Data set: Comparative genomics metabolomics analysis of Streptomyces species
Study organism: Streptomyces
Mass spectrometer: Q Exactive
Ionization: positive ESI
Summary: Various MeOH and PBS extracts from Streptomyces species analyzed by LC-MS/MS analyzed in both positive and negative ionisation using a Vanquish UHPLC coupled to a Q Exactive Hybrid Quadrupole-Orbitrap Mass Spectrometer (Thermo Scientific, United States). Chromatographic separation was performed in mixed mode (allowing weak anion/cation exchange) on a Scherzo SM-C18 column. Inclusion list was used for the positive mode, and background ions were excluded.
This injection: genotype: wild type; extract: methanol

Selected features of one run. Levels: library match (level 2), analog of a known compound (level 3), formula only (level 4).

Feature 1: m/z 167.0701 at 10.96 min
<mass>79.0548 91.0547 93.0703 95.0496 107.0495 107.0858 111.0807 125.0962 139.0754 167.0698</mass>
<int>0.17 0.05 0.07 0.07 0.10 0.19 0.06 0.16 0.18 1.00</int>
<assignment>"C6H7+ loss of C3H4O3" "C7H7+ loss of C2H4O3" "C7H9+ loss of C2H2O3" "C6H7O+ loss of C3H4O2" "C7H7O+ loss of C2H4O2" "" "C7H11O+ loss of C2O2" "" "C8H11O2+ loss of CO" "precursor"</assignment>
Call: Ion formula C9H11O3+; adduct and structure open.

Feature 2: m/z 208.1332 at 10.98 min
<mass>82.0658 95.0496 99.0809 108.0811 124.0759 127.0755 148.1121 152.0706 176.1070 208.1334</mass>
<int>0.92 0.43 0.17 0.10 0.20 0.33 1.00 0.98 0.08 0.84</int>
<assignment>"C5H8N+ loss of C7H10O2" "C6H7O+ loss of C6H11NO" "C6H11O+ loss of C6H7NO" "C7H10N+ loss of C5H8O2" "C7H10NO+ loss of C5H8O" "C7H11O2+ loss of C5H7N" "C10H14N+ loss of C2H4O2" "C8H10NO2+ loss of C4H8" "C11H14NO+ loss of CH4O" "precursor"</assignment>
Call: Ion formula C12H18NO2+; adduct and structure open.

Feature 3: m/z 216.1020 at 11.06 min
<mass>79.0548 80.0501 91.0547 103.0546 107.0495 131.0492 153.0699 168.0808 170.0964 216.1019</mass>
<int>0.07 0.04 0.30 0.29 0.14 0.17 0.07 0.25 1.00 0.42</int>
<assignment>"C6H7+ from *c1ccccc1" "C5H6N+ loss of C8H8O2" "C7H7+ benzyl/tropylium" "C8H7+ loss of C5H7NO2" "C7H7O+ loss of C6H7NO" "C9H7O+ loss of C4H7NO" "C12H9+ loss of CH5NO2" "C12H10N+ loss of CH4O2" "C12H12N+ loss of CH2O2" "precursor"</assignment>
Call: 3-phenyl-2-pyrrolylpropanoic acid, C13H13NO2, [M+H]+, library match (level 2). SMILES C(c1ccccc1)C(C(=O)O)n1cccc1. Class: Phenylpropanoic acids.

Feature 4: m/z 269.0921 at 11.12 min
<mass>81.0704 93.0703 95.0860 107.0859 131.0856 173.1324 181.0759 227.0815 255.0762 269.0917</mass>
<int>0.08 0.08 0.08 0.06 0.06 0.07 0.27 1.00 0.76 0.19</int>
<assignment>"" "C7H9+ loss of C8H4N2O3" "" "" "" "" "C12H9N2+ loss of C3H4O3" "C13H11N2O2+ loss of C2H2O" "C14H11N2O3+ loss of CH2" "precursor"</assignment>
Call: Ion C15H13N2O3+, likely [M+H]+ of C15H12N2O3; structure open. Likely class: Harmala alkaloids.
Candidates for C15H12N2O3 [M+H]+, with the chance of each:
- COC(=O)c1cc2c([nH]c3ccccc32)c(C(C)=O)n1: 0.25
- COC(=O)c1cc2c([nH]c3ccccc32)c(C=CO)n1 (in silico): 0.05
- COC(=O)c1nc(C=O)c2[nH]c3ccccc3c2c1C: 0.05
- something else: 0.65

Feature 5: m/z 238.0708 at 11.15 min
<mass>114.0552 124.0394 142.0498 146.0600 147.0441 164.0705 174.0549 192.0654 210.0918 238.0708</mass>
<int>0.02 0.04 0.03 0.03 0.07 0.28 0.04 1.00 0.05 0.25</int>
<assignment>"" "C6H6NO2+ loss of C5H6O3" "" "" "C9H7O2+ loss of C2H5NO3" "C9H10NO2+ loss of C2H2O3" "C10H8NO2+ loss of CH2O2 + H2O" "C10H10NO3+ loss of CH2O2" "" "precursor"</assignment>
Call: Ion formula C11H12NO5+; adduct and structure open.
Candidates, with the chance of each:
- O=C(CN1C(=O)CCC1C(=O)O)c1ccco1 as [M+H]+: 0.22
- 2-[[2-(furan-2-yl)-2-oxoethyl]amino]pentanedioic acid, O=C(O)CCC(NCC(=O)c1ccco1)C(=O)O as [M+H-H2O]+: 0.11
- something else: 0.67

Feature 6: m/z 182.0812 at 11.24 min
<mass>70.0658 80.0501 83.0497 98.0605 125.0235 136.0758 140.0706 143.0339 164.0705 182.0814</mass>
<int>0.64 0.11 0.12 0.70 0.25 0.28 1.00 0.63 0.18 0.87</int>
<assignment>"C4H8N+ loss of C5H4O3" "C5H6N+ loss of C4H6O3" "C5H7O+ loss of C4H5NO2" "C5H8NO+ loss of C4H4O2" "C6H5O3+ loss of C3H7N" "C8H10NO+ loss of CH2O2" "C7H10NO2+ loss of C2H2O" "" "C9H10NO2+ loss of H2O" "precursor"</assignment>
Call: Ion formula C9H12NO3+; adduct and structure open.

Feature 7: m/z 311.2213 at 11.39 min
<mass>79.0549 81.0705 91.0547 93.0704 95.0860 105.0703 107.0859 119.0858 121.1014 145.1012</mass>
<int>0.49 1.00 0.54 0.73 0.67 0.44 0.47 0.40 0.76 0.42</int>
<assignment>"C6H7+" "C6H9+" "C7H7+" "C7H9+" "C7H11+" "C8H9+" "C8H11+" "C9H11+ loss of C9H20O4" "C9H13+ loss of C9H18O4" "C11H13+ loss of C7H18O4"</assignment>
Call: Ion formula C18H31O4+; adduct and structure open.

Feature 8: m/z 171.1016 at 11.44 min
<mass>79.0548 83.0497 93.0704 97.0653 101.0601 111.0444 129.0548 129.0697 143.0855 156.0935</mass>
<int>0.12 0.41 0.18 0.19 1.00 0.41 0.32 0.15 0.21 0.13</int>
<assignment>"C6H7+ loss of C3H8O3" "C5H7O+ loss of C4H8O2" "C7H9+ loss of C2H6O3" "C6H9O+ loss of C3H6O2" "C5H9O2+ loss of C4H6O" "C6H7O2+ loss of C3H8O" "C6H9O3+ loss of C3H6" "" "" ""</assignment>
Call: Ion formula C9H15O3+; adduct and structure open.

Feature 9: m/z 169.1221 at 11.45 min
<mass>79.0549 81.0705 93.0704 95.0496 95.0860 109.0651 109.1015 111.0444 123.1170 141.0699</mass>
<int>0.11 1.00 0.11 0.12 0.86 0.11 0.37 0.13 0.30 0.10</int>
<assignment>"C6H7+ loss of C4H10O2" "C6H9+ loss of C4H8O2" "C7H9+ loss of C3H8O2" "C6H7O+ loss of C4H10O" "C7H11+ loss of C3H6O2" "C7H9O+ loss of C3H8O" "C8H13+ loss of C2H4O2" "C6H7O2+ loss of C4H10" "C9H15+ loss of CH2O2" ""</assignment>
Call: Ion formula C10H17O2+; adduct and structure open.

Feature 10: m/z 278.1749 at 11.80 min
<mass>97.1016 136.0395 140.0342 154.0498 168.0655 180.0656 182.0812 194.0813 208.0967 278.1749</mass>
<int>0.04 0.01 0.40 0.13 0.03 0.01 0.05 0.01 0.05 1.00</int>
<assignment>"" "C7H6NO2+ loss of C9H18O" "C6H6NO3+ loss of C10H18" "C7H8NO3+ loss of C9H16" "C8H10NO3+ loss of C8H14" "C9H10NO3+ loss of C7H14" "C9H12NO3+ loss of C7H12" "C10H12NO3+ loss of C6H12" "C11H14NO3+ loss of C5H10" "precursor"</assignment>
Call: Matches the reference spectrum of 2-hydroxy-6,6a,8,10-tetramethyl-6,7,8,9,10,10a-hexahydroisochromeno[4,3-c]pyridin-1-one. Formula C16H23NO3, ion [M+H]+, structure CC1CC(C)C2c3c(ccn(O)c3=O)OC(C)C2(C)C1. Belongs to Benzopyrans.

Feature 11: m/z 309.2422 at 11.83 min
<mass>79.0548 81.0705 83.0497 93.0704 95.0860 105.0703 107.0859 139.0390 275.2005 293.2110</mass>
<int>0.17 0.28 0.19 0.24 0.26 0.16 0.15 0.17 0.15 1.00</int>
<assignment>"C6H7+" "C6H9+" "C5H7O+" "C7H9+" "C7H11+" "C8H9+" "C8H11+" "C7H7O3+ loss of C12H26" "C18H27O2+ loss of CH6O" "C18H29O3+ loss of CH4"</assignment>
Call: Ion formula C19H33O3+; adduct and structure open.

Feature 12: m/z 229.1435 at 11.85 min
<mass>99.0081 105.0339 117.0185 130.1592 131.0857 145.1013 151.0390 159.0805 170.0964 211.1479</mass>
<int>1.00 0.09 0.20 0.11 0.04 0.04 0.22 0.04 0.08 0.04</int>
<assignment>"C4H3O3+ loss of C8H18O" "C7H5O+ loss of C5H16O3" "C4H5O4+ loss of C8H16" "" "" "C11H13+ loss of CH8O4" "" "" "" ""</assignment>
Call: Ion C12H21O4+, likely [M+H]+ of C12H20O4; structure open. Likely class: Fatty Acyls.

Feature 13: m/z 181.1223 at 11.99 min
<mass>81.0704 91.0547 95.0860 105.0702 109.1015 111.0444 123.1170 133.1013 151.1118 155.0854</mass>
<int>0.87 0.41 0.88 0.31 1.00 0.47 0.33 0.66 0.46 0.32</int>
<assignment>"C6H9+ loss of C5H8O2" "C7H7+ loss of C4H10O2" "C7H11+ loss of C4H6O2" "C8H9+ loss of C3H8O2" "C8H13+ loss of C3H4O2" "C6H7O2+ loss of C5H10" "C9H15+ loss of C2H2O2" "C10H13+ loss of CH4O2" "C10H15O+ loss of CH2O" ""</assignment>
Call: Ion C11H17O2+, likely [M+H]+ of C11H16O2; structure open.

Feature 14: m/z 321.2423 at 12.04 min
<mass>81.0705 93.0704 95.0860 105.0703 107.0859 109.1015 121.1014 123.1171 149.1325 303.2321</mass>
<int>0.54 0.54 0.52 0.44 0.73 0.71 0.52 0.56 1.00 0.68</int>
<assignment>"C6H9+" "C7H9+" "C7H11+" "C8H9+" "C8H11+" "C8H13+" "C9H13+" "C9H15+ loss of C11H18O3" "C11H17+ loss of C9H16O3" "C20H31O2+ loss of H2O"</assignment>
Call: Ion C20H33O3+, likely [M+H]+ of C20H32O3; structure open. Likely class: Prenol lipids.

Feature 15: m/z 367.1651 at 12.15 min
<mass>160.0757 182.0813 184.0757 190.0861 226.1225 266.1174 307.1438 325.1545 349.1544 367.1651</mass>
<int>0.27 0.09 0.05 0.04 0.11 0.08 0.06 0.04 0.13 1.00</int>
<assignment>"C10H10NO+" "C9H12NO3+ loss of C12H11NO" "C12H10NO+ loss of C9H13NO3" "C11H12NO2+ loss of C10H11NO2" "C15H16NO+ loss of C6H7NO3" "C17H16NO2+ loss of C4H7NO2" "C19H19N2O2+ loss of C2H4O2" "C19H21N2O3+ loss of C2H2O" "C21H21N2O3+ loss of H2O" "precursor"</assignment>
Call: Ion formula C21H23N2O4+; adduct and structure open.

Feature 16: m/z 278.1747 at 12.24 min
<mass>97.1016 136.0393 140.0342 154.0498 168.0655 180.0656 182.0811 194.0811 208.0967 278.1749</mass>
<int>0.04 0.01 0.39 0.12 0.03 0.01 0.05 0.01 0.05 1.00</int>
<assignment>"" "C7H6NO2+ loss of C9H18O" "C6H6NO3+ loss of C10H18" "C7H8NO3+ loss of C9H16" "C8H10NO3+ loss of C8H14" "C9H10NO3+ loss of C7H14" "C9H12NO3+ loss of C7H12" "C10H12NO3+ loss of C6H12" "C11H14NO3+ loss of C5H10" "precursor"</assignment>
Call: [M+H]+, C16H23NO3, CC1Oc2ccn(O)c(=O)c2C2C(C)CC(C)CC12C, 2-hydroxy-6,6a,8,10-tetramethyl-6,7,8,9,10,10a-hexahydroisochromeno[4,3-c]pyridin-1-one [level 2]

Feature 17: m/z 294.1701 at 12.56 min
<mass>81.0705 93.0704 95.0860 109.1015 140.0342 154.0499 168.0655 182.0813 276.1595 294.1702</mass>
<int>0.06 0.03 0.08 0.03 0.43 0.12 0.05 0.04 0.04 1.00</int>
<assignment>"C6H9+" "C7H9+" "C7H11+ loss of C9H13NO4" "C8H13+ loss of C8H11NO4" "C6H6NO3+ loss of C10H18O" "C7H8NO3+ loss of C9H16O" "C8H10NO3+ loss of C8H14O" "C9H12NO3+ loss of C7H12O" "C16H22NO3+ loss of H2O" "precursor"</assignment>
Call: Ion formula C16H24NO4+; adduct and structure open.

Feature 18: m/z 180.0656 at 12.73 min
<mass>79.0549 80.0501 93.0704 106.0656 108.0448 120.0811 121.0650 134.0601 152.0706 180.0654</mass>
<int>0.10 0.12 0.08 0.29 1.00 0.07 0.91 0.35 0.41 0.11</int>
<assignment>"C6H7+ loss of C3H3NO3" "C5H6N+ loss of C4H4O3" "C7H9+ loss of C2HNO3" "C7H8N+ loss of C2H2O3" "C6H6NO+ loss of C3H4O2" "" "C8H9O+ loss of CHNO2" "C8H8NO+ loss of CH2O2" "C8H10NO2+ loss of CO" "precursor"</assignment>
Call: Ion formula C9H10NO3+; adduct and structure open.
Candidates, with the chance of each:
- 2-[2-formyl-5-(hydroxymethyl)pyrrol-1-yl]propanoic acid, CC(C(=O)O)n1c(C=O)ccc1CO as [M+H-H2O]+ (in silico): 0.15
- CC1C(=O)OCc2ccc(C=O)n21 as [M+H]+: 0.12
- something else: 0.73

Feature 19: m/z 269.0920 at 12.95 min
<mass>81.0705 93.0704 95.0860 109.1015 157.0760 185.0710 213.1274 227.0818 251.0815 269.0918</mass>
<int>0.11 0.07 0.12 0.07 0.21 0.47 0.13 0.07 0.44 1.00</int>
<assignment>"" "C7H9+ loss of C8H4N2O3" "" "" "C10H9N2+ loss of C5H4O3" "C11H9N2O+ loss of C4H4O2" "" "C13H11N2O2+ loss of C2H2O" "C15H11N2O2+ loss of H2O" "precursor"</assignment>
Call: Ion formula C15H13N2O3+; adduct and structure open.

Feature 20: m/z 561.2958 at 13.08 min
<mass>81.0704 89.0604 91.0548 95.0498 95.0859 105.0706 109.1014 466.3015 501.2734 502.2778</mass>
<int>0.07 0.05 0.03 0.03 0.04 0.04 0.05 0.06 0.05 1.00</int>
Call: No confident match or formula.

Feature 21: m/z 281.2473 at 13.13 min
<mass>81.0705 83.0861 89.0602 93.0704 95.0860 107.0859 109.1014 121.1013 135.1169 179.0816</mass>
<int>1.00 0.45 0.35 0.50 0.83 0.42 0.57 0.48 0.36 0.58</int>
<assignment>"C6H9+" "C6H11+ loss of C12H22O2" "" "C7H9+ loss of C11H24O2" "C7H11+ loss of C11H22O2" "C8H11+ loss of C10H22O2" "C8H13+ loss of C10H20O2" "C9H13+ loss of C9H20O2" "C10H15+ loss of C8H18O2" ""</assignment>
Call: Ion formula C18H33O2+; adduct and structure open.

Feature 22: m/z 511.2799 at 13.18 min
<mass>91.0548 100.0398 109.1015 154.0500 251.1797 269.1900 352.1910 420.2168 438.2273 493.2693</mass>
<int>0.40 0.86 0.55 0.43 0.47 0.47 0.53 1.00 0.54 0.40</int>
<assignment>"C7H7+" "C4H6NO2+" "C8H13+" "C7H8NO3+" "C19H23+" "C19H25O+" "C22H26NO3+ loss of C7H13NO3" "C26H30NO4+ loss of C3H9NO2" "C26H32NO5+ loss of C3H7NO" "C29H37N2O5+ loss of H2O"</assignment>
Call: Ion C29H39N2O6+, likely [M+H]+ of C29H38N2O6; structure open.
Candidates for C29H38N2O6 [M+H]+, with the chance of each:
- Maltophilin, CCC1CC2CC3C4CC=CC(=O)NCCC(O)C5NC(=O)C(=C(O)C=CC4CC(=O)C3C2C1C)C5=O: 0.10
- something else: 0.90

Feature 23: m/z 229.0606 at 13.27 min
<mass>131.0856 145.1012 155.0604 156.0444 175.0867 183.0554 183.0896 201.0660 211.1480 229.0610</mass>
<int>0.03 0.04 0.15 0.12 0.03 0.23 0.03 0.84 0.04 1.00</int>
<assignment>"" "" "C10H7N2+ loss of C2H2O3" "C10H6NO+ loss of C2H3NO2" "" "C11H7N2O+ loss of CH2O2" "" "C11H9N2O2+ loss of CO" "" "precursor"</assignment>
Call: Ion C12H9N2O3+, likely [M+H]+ of C12H8N2O3; structure open.
Candidates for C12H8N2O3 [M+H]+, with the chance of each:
- 1-hydroxy-9H-pyrido[3,4-b]indole-3-carboxylic acid, O=C(O)c1cc2c([nH]c3ccccc32)c(O)n1: 0.15
- 4-oxo-1,5-dihydropyrido[3,2-b]indole-2-carboxylic acid, O=C(O)c1cc(=O)c2[nH]c3ccccc3c2[nH]1: 0.03
- something else: 0.82

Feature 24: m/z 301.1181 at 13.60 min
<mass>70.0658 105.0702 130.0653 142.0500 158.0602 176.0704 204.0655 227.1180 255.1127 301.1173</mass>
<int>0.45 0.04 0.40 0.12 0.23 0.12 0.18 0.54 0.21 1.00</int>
<assignment>"C4H8N+" "C8H9+ loss of C8H8N2O4" "C9H8N+ loss of C7H9NO4" "C6H8NO3+ loss of C10H9NO" "C10H8NO+ loss of C6H9NO3" "C10H10NO2+ loss of C6H7NO2" "C11H10NO3+ loss of C5H7NO" "C14H15N2O+ loss of C2H2O3" "C15H15N2O2+ loss of CH2O2" "precursor"</assignment>
Call: Ion C16H17N2O4+, likely [M+H]+ of C16H16N2O4; structure open.

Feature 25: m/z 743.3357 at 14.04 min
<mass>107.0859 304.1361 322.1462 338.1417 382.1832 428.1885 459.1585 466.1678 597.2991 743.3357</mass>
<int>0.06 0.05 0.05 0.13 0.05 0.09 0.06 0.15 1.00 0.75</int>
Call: Unassigned.

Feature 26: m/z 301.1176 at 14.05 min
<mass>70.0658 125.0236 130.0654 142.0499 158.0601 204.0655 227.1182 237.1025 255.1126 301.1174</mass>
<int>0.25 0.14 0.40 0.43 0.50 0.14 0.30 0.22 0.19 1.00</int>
<assignment>"C4H8N+" "C6H5O3+ loss of C10H12N2O" "C9H8N+ loss of C7H9NO4" "C6H8NO3+ loss of C10H9NO" "C10H8NO+ loss of C6H9NO3" "C11H10NO3+ loss of C5H7NO" "C14H15N2O+ loss of C2H2O3" "C15H13N2O+ loss of CH2O2 + H2O" "C15H15N2O2+ loss of CH2O2" "precursor"</assignment>
Call: Ion C16H17N2O4+, likely [M+H]+ of C16H16N2O4; structure open.

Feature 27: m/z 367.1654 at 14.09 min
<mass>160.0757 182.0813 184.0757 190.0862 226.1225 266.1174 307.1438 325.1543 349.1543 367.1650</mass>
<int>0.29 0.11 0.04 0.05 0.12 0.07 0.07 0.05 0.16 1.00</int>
<assignment>"C10H10NO+" "C9H12NO3+ loss of C12H11NO" "C12H10NO+ loss of C9H13NO3" "C11H12NO2+ loss of C10H11NO2" "C15H16NO+ loss of C6H7NO3" "C17H16NO2+ loss of C4H7NO2" "C19H19N2O2+ loss of C2H4O2" "C19H21N2O3+ loss of C2H2O" "C21H21N2O3+ loss of H2O" "precursor"</assignment>
Call: Ion formula C21H23N2O4+; adduct and structure open.

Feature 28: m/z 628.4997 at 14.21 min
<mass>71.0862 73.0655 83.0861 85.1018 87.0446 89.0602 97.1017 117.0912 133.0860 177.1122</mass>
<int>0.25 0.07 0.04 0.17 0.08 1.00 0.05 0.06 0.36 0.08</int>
<assignment>"C5H11+" "C4H9O+" "C6H11+" "C6H13+" "C4H7O2+" "C4H9O2+" "C7H13+" "C6H13O2+" "C6H13O3+" "C8H17O4+"</assignment>
Call: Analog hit: Polidocanol | CCCCCCCCCCCCOCCOCCOCCOCCOCCOCCOCCOCCOCCO | [M+NH4]+ | delta +28.0313 | +C2H4. Formula C32H66O10, [M+NH4]+. Reads as C2H4 more (chain two carbons longer, or two methyls).

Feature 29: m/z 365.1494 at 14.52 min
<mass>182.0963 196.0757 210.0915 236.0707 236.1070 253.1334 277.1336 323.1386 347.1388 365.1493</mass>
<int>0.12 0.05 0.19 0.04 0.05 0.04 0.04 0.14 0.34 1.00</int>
<assignment>"C13H12N+ loss of C8H9NO4" "C13H10NO+ loss of C8H11NO3" "C14H12NO+ loss of C7H9NO3" "C15H10NO2+ loss of C6H11NO2" "C16H14NO+ loss of C5H7NO3" "C16H17N2O+ loss of C5H4O3" "C18H17N2O+ loss of C3H4O3" "C19H19N2O3+ loss of C2H2O" "C21H19N2O3+ loss of H2O" "precursor"</assignment>
Call: Ion C21H21N2O4+, likely [M+H]+ of C21H20N2O4; structure open.

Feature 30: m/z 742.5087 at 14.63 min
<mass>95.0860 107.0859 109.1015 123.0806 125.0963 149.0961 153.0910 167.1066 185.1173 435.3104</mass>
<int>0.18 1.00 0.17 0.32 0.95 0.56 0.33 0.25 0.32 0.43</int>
<assignment>"C7H11+" "C8H11+" "C8H13+" "C8H11O+" "C8H13O+" "C10H13O+" "C9H13O2+" "C10H15O2+" "C10H17O3+" "C26H43O5+"</assignment>
Call: [M+NH4]+ of C40H68O11: Nigericin, COC1CC(CC2CCC(C)C(C(C)C(=O)O)O2)OC2(OC(C)(C3CCC(C)(C4OC(C5OC(O)(CO)C(C)CC5C)CC4C)O3)CC2C)C1C, or an isomer much like it.
Candidates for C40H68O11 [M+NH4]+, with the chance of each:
- Nigericin, COC1CC(CC2CCC(C)C(C(C)C(=O)O)O2)OC2(OC(C)(C3CCC(C)(C4OC(C5OC(O)(CO)C(C)CC5C)CC4C)O3)CC2C)C1C: 0.20
- Abierixin, COC1CC(CC(O)CCC(C)C=C(C)C(=O)O)OC2(OC(C)(C3CCC(C)(C4OC(C5OC(O)(CO)C(C)CC5C)CC4C)O3)CC2C)C1C: 0.06
- COC(=O)C(C)C1OC(CC2CC(O)C(C)C3(O2)OC(C)(C2CCC(C)(C4OC(C5OC(O)(CO)C(C)CC5C)CC4C)O2)CC3C)CCC1C (in silico): 0.04
- something else: 0.70
